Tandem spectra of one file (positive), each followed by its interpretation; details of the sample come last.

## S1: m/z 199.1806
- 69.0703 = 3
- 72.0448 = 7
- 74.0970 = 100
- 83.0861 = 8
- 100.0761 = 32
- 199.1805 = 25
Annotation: Likely formula C11H22N2O ([M+H]+, ion C11H23N2O+). Estimated probability 0.96. Retention 8.3 min.
Chance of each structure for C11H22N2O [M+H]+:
3-cyclohexyl-1,1-diethylurea, CCN(CC)C(=O)NC1CCCCC1 (0.20)
not listed (0.80)
Peaks:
199.1805: C11H23N2O+ precursor
100.0761: C5H10NO+ (C6H13N lost)
83.0861: C6H11+ (C5H12N2O lost)
74.0970: C4H12N+ (C7H11NO lost)
72.0448: C3H6NO+ (C8H17N lost)

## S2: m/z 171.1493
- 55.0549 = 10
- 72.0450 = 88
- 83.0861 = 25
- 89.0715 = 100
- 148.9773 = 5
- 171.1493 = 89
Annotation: Likely formula C9H18N2O ([M+H]+, ion C9H19N2O+). Estimated probability 0.91. Retention 8.3 min.
Chance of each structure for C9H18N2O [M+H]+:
3-Cyclohexyl-1,1-dimethylurea, CN(C)C(=O)NC1CCCCC1 (0.28)
not listed (0.72)
Peaks:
171.1493: C9H19N2O+ precursor
89.0715: C3H9N2O+ (C6H10 lost)
83.0861: C6H11+ (C3H8N2O lost)
72.0450: C3H6NO+ (C6H13N lost)
55.0549: C4H7+ (C5H12N2O lost)

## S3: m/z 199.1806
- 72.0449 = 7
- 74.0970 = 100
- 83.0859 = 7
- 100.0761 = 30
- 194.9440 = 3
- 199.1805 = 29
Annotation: Likely formula C11H22N2O ([M+H]+, ion C11H23N2O+). Estimated probability 0.96. Retention 8.4 min.
Chance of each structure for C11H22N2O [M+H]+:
3-cyclohexyl-1,1-diethylurea, CCN(CC)C(=O)NC1CCCCC1 (0.20)
not listed (0.80)
Peaks:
199.1805: C11H23N2O+ precursor
100.0761: C5H10NO+ (C6H13N lost)
83.0859: C6H11+ (C5H12N2O lost)
74.0970: C4H12N+ (C7H11NO lost)
72.0449: C3H6NO+ (C8H17N lost)

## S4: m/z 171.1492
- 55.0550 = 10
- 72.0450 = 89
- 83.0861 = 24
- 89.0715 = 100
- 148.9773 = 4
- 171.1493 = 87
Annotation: Likely formula C9H18N2O ([M+H]+, ion C9H19N2O+). Estimated probability 0.91. Retention 8.4 min.
Chance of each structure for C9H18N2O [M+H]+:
3-Cyclohexyl-1,1-dimethylurea, CN(C)C(=O)NC1CCCCC1 (0.28)
not listed (0.72)
Peaks:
171.1493: C9H19N2O+ precursor
89.0715: C3H9N2O+ (C6H10 lost)
83.0861: C6H11+ (C3H8N2O lost)
72.0450: C3H6NO+ (C6H13N lost)
55.0550: C4H7+ (C5H12N2O lost)

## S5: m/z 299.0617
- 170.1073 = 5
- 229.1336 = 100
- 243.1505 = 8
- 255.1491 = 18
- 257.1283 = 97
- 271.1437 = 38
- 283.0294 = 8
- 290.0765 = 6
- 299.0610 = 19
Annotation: Unassigned. Retention 8.4 min.

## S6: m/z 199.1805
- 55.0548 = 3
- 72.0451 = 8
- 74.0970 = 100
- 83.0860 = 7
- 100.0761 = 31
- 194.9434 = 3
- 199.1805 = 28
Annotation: Likely formula C11H22N2O ([M+H]+, ion C11H23N2O+). Estimated probability 0.96. Retention 8.5 min.
Chance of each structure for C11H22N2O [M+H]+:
3-cyclohexyl-1,1-diethylurea, CCN(CC)C(=O)NC1CCCCC1 (0.20)
not listed (0.80)
Peaks:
199.1805: C11H23N2O+ precursor
100.0761: C5H10NO+ (C6H13N lost)
83.0860: C6H11+ (C5H12N2O lost)
74.0970: C4H12N+ (C7H11NO lost)
72.0451: C3H6NO+ (C8H17N lost)

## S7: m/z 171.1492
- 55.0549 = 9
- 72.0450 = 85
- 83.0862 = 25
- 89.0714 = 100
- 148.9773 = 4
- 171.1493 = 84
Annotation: Likely formula C9H18N2O ([M+H]+, ion C9H19N2O+). Estimated probability 0.91. Retention 8.5 min.
Chance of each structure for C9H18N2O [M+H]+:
3-Cyclohexyl-1,1-dimethylurea, CN(C)C(=O)NC1CCCCC1 (0.28)
not listed (0.72)
Peaks:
171.1493: C9H19N2O+ precursor
89.0714: C3H9N2O+ (C6H10 lost)
83.0862: C6H11+ (C3H8N2O lost)
72.0450: C3H6NO+ (C6H13N lost)
55.0549: C4H7+ (C5H12N2O lost)

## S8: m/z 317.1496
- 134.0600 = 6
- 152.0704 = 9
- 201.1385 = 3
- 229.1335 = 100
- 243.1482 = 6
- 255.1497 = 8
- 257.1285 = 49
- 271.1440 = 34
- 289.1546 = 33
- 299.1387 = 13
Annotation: Likely formula C17H20N2O4 ([M+H]+, ion C17H21N2O4+). Estimated probability 0.86. Retention 8.5 min.
Chance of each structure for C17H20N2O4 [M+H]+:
CCC1=C(C)C(=O)NC1=Cc1[nH]c(C=O)c(CCC(=O)O)c1C (in silico) (0.11)
CCC1=C(C)C(=Cc2[nH]c(C=O)c(CCC(=O)O)c2C)NC1=O (in silico) (0.05)
not listed (0.84)
Peaks:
299.1387: C17H19N2O3+ (H2O lost)
289.1546: C16H21N2O3+ (CO lost)
271.1440: C16H19N2O2+ (CH2O2 lost)
257.1285: C15H17N2O2+ (C2H4O2 lost)
255.1497: C16H19N2O+ (CH2O3 lost)
229.1335: C14H17N2O+ (C3H4O3 lost)
152.0704: C8H10NO2+ (C9H11NO2 lost)
134.0600: C8H8NO+ (C9H13NO3 lost)

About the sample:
Species: Synechococcus elongatus PCC 7942
MS platform: Q Exactive HF
Method: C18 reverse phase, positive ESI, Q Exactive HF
Material: cell pellet
Extract: methanol-water (4:1)
Project: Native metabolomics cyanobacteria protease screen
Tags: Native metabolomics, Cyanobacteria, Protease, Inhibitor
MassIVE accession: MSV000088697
